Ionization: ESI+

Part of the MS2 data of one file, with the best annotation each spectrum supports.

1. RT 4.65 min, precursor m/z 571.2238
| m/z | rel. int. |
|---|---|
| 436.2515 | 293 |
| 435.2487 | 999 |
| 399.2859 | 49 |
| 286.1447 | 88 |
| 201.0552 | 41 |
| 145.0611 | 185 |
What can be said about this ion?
No annotation.

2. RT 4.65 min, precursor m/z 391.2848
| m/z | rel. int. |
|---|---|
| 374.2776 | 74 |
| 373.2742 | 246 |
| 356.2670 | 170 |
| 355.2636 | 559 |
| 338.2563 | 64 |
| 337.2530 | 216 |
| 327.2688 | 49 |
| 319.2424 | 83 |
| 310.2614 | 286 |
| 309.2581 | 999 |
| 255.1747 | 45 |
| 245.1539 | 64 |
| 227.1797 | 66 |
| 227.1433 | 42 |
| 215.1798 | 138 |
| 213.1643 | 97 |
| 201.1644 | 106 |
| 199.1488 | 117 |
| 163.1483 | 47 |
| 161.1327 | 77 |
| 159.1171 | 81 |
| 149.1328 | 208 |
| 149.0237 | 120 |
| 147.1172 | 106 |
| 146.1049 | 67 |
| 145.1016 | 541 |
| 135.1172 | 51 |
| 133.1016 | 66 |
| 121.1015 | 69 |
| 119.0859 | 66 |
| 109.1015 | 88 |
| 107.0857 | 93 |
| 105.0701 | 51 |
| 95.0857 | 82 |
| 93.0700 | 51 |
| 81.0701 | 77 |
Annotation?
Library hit: 12-Ketolithocholic acid; C24H38O4; [M+H]+; CC(CCC(=O)O)C1CCC2C3CCC4CC(O)CCC4(C)C3CC(=O)C12C. (Lipids and lipid-like molecules > Steroids and steroid derivatives).
Annotated peaks: 373.2742 C24H37O3+ loss of H2O; 355.2636 C24H35O2+ loss of 2 H2O; 337.2530 C24H33O+ loss of 3 H2O; 327.2688 C23H35O+ loss of CH2O2 + H2O; 319.2424 C24H31+ loss of H8O4; 309.2581 C23H33+ loss of CH6O4; 245.1539 C16H21O2+ loss of C8H18O2; 227.1797 C17H23+ loss of C7H16O4; 215.1798 C16H23+ loss of C8H16O4; 213.1643 C16H21+ loss of C8H18O4; 201.1644 C15H21+ loss of C9H18O4; 199.1488 C15H19+ loss of C9H20O4; 163.1483 C12H19+; 161.1327 C12H17+; 159.1171 C12H15+; 149.1328 C11H17+; 147.1172 C11H15+; 145.1016 C11H13+; 135.1172 C10H15+; 133.1016 C10H13+; 121.1015 C9H13+; 119.0859 C9H11+; 109.1015 C8H13+; 107.0857 C8H11+; 105.0701 C8H9+; 95.0857 C7H11+; 93.0700 C7H9+; 81.0701 C6H9+

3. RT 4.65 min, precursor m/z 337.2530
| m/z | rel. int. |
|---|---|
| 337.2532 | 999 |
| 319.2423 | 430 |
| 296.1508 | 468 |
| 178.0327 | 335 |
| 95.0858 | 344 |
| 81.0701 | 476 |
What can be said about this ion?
Composition C24H33O+; not identified further. This ion alone may not settle the call.
Annotated peaks: 337.2532 C24H33O+ precursor; 319.2423 C24H31+ loss of H2O; 95.0858 C7H11+; 81.0701 C6H9+

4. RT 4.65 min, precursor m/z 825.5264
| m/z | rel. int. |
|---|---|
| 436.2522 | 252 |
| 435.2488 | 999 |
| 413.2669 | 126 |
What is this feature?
No confident match or formula.

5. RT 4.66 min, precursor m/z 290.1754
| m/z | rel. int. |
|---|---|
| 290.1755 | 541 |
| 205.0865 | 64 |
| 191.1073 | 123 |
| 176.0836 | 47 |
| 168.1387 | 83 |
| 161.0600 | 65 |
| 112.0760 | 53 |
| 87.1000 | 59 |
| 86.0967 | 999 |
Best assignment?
Putatively Tetrahydropiperine (C17H23NO3, [M+H]+): c1cc(CCCCC(=O)N2CCCCC2)cc2c1OCO2. Compound class: Benzodioxoles.
Annotated peaks: 290.1755 C17H24NO3+ precursor; 205.0865 C12H13O3+ (*C(=O)CCCCc1ccc2c(c1)OCO2); 168.1387 C10H18NO+ (*CCCCC(=O)N1CCCCC1); 161.0600 C10H9O2+ loss of C7H15NO; 112.0760 C6H10NO+ (*C(=O)N1CCCCC1); 86.0967 C5H12N+ (*N1CCCCC1)

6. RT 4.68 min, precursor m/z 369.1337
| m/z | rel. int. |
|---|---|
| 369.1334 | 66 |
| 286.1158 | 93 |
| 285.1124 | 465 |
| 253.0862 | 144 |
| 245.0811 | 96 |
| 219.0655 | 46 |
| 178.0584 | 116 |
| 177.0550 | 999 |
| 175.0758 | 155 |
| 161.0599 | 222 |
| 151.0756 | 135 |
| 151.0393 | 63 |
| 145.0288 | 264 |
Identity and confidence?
C21H20O6, seen as [M+H]+. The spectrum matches curcumin, COc1cc(C=CC(=O)CC(=O)C=Cc2ccc(O)c(OC)c2)ccc1O (MSI level 2). The isomer COc1cc(C=CC(=O)C=C(O)C=Cc2ccc(O)c(OC)c2)ccc1O fits about as well. Compound class: Phenylpropanoids and polyketides > Diarylheptanoids.
Annotated peaks: 369.1334 C21H21O6+ precursor; 285.1124 C17H17O4+ loss of C4H4O2; 253.0862 C16H13O3+ loss of C5H8O3; 245.0811 C14H13O4+ loss of C7H8O2; 219.0655 C12H11O4+ loss of C9H10O2; 177.0550 C10H9O3+ loss of C11H12O3; 175.0758 C11H11O2+ loss of C10H10O4; 161.0599 C10H9O2+; 151.0756 C9H11O2+; 151.0393 C8H7O3+; 145.0288 C9H5O2+

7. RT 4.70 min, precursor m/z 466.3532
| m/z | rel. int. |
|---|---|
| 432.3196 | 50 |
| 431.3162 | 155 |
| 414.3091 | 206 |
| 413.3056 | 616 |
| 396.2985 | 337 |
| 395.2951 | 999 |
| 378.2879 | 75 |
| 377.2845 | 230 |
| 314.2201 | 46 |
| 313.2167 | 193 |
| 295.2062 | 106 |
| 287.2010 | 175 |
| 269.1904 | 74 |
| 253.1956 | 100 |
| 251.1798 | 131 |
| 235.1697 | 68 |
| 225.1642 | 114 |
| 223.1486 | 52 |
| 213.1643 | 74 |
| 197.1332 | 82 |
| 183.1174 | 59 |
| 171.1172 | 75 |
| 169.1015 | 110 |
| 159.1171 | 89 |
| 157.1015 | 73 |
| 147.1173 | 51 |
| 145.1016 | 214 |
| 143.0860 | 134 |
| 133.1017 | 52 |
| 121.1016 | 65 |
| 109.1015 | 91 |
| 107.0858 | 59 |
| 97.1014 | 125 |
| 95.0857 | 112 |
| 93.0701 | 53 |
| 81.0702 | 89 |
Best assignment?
C27H48NO5+; most likely C27H44O5 as [M+NH4]+. No structure assigned. Class: Steroids and steroid derivatives.
Chance of each structure for C27H44O5 [M+NH4]+: 0.15 3alpha,12alpha-Dihydroxy-7-oxo-5beta-cholestan-26-oic acid, CC(CCCC(C)C1CCC2C3C(=O)CC4CC(O)CCC4(C)C3CC(O)C12C)C(=O)O; 0.04 CC1(C)CCC(C(C)(O)C2CCC3(O)C4=CCC5CC(O)C(O)CC5(C)C4CCC23C)O1; 0.81 not listed
Annotated peaks: 431.3162 C27H43O4+ loss of H2O + NH3; 413.3056 C27H41O3+ loss of 2 H2O + NH3; 395.2951 C27H39O2+ loss of H9NO3; 377.2845 C27H37O+ loss of H11NO4; 253.1956 C19H25+; 251.1798 C19H23+; 235.1697 C15H23O2+; 225.1642 C17H21+; 223.1486 C17H19+; 213.1643 C16H21+; 197.1332 C15H17+; 183.1174 C14H15+; 171.1172 C13H15+; 169.1015 C13H13+; 159.1171 C12H15+; 157.1015 C12H13+; 147.1173 C11H15+; 145.1016 C11H13+; 143.0860 C11H11+; 133.1017 C10H13+; 121.1016 C9H13+; 109.1015 C8H13+; 107.0858 C8H11+; 97.1014 C7H13+; 95.0857 C7H11+; 93.0701 C7H9+; 81.0702 C6H9+

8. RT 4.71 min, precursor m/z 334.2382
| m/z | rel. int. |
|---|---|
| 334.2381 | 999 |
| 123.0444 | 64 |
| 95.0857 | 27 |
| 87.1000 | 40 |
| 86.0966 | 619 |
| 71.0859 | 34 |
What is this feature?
C20H32NO3+; most likely C20H31NO3 as [M+H]+. No structure assigned. Class: Piperidines.
Chance of each structure for C20H31NO3 [M+H]+: 0.22 O=C(CCCCCCCCc1ccc(O)c(O)c1)N1CCCCC1 (in silico); 0.78 not listed
Annotated peaks: 334.2381 C20H32NO3+ precursor; 123.0444 C7H7O2+; 95.0857 C7H11+; 86.0966 C5H12N+; 71.0859 C5H11+

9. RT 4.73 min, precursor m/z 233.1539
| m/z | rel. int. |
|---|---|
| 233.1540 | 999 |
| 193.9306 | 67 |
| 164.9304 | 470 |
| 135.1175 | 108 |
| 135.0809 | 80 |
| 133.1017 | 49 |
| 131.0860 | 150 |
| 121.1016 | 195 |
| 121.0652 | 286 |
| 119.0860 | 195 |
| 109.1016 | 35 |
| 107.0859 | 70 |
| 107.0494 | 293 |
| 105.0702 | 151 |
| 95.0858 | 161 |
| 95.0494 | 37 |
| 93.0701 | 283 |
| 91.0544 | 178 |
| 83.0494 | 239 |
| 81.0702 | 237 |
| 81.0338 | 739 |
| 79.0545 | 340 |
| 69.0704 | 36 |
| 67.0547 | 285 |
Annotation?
Composition C15H21O2+; not identified further.
Annotated peaks: 233.1540 C15H21O2+ precursor; 135.1175 C10H15+ loss of C5H6O2; 135.0809 C9H11O+ loss of C6H10O; 133.1017 C10H13+ loss of C5H8O2; 131.0860 C10H11+ loss of C5H10O2; 121.1016 C9H13+ loss of C6H8O2; 121.0652 C8H9O+ loss of C7H12O; 119.0860 C9H11+ loss of C6H10O2; 109.1016 C8H13+ loss of C7H8O2; 107.0859 C8H11+ loss of C7H10O2; 107.0494 C7H7O+ loss of C8H14O; 105.0702 C8H9+ loss of C7H12O2; 95.0858 C7H11+ loss of C8H10O2; 95.0494 C6H7O+ loss of C9H14O; 93.0701 C7H9+ loss of C8H12O2; 91.0544 C7H7+ loss of C8H14O2; 83.0494 C5H7O+ loss of C10H14O; 81.0702 C6H9+ loss of C9H12O2; 81.0338 C5H5O+ loss of C10H16O; 79.0545 C6H7+ loss of C9H14O2; 69.0704 C5H9+ loss of C10H12O2; 67.0547 C5H7+ loss of C10H14O2

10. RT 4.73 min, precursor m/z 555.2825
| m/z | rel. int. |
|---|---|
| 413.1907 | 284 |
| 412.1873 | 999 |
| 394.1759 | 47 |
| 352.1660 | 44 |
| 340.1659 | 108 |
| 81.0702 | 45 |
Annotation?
No confident match or formula.

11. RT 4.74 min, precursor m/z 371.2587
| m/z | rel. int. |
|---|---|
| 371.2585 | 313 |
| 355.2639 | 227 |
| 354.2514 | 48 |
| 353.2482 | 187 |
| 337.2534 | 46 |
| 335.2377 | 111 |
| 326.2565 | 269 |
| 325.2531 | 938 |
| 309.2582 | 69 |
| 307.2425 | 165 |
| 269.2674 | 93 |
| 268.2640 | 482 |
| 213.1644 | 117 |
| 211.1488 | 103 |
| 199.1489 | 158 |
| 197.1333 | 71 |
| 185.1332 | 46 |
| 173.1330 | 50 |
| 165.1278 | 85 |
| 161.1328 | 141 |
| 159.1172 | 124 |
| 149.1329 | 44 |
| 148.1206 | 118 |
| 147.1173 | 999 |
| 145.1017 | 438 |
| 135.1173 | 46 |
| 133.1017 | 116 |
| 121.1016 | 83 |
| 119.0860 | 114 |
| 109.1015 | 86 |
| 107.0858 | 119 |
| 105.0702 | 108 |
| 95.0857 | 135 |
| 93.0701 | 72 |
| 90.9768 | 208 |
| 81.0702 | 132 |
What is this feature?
Composition C24H35O3+; not identified further. Class: Steroids and steroid derivatives.
Annotated peaks: 371.2585 C24H35O3+ precursor; 353.2482 C24H33O2+ loss of H2O; 335.2377 C24H31O+ loss of 2 H2O; 325.2531 C23H33O+ loss of CH2O2; 309.2582 C23H33+ loss of CH2O3; 307.2425 C23H31+ loss of CH2O2 + H2O; 213.1644 C16H21+ loss of C8H14O3; 211.1488 C16H19+ loss of C8H16O3; 199.1489 C15H19+ loss of C9H16O3; 197.1333 C15H17+ loss of C9H18O3; 185.1332 C14H17+ loss of C10H18O3; 173.1330 C13H17+ loss of C11H18O3; 165.1278 C11H17O+; 161.1328 C12H17+; 159.1172 C12H15+; 149.1329 C11H17+; 147.1173 C11H15+; 145.1017 C11H13+; 135.1173 C10H15+; 133.1017 C10H13+; 121.1016 C9H13+; 119.0860 C9H11+; 109.1015 C8H13+; 107.0858 C8H11+; 105.0702 C8H9+; 95.0857 C7H11+; 93.0701 C7H9+; 81.0702 C6H9+

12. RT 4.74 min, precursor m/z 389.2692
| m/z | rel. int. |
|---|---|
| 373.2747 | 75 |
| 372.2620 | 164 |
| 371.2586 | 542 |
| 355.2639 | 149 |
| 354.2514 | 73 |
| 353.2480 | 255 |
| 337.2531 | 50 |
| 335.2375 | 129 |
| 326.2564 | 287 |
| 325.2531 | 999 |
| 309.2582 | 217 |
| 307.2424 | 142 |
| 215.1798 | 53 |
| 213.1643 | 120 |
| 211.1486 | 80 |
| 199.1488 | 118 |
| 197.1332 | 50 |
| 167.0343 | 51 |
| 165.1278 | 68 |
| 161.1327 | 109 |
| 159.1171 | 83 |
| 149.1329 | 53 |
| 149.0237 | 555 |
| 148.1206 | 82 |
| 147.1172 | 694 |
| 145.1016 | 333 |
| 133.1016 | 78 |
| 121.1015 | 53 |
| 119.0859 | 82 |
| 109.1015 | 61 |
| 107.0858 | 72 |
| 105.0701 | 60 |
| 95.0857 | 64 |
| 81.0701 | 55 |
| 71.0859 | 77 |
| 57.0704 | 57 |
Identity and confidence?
Composition C24H37O4+; not identified further. Class: Steroids and steroid derivatives.
Annotated peaks: 371.2586 C24H35O3+ loss of H2O; 353.2480 C24H33O2+ loss of 2 H2O; 335.2375 C24H31O+ loss of 3 H2O; 325.2531 C23H33O+ loss of CH2O2 + H2O; 309.2582 C23H33+ loss of CH4O4; 307.2424 C23H31+ loss of CH6O4; 215.1798 C16H23+ loss of C8H14O4; 213.1643 C16H21+ loss of C8H16O4; 211.1486 C16H19+ loss of C8H18O4; 199.1488 C15H19+ loss of C9H18O4; 197.1332 C15H17+ loss of C9H20O4; 167.0343 C8H7O4+; 165.1278 C11H17O+; 161.1327 C12H17+; 159.1171 C12H15+; 149.1329 C11H17+; 149.0237 C8H5O3+; 147.1172 C11H15+; 145.1016 C11H13+; 133.1016 C10H13+; 121.1015 C9H13+; 119.0859 C9H11+; 109.1015 C8H13+; 107.0858 C8H11+; 105.0701 C8H9+; 95.0857 C7H11+; 81.0701 C6H9+; 71.0859 C5H11+; 57.0704 C4H9+
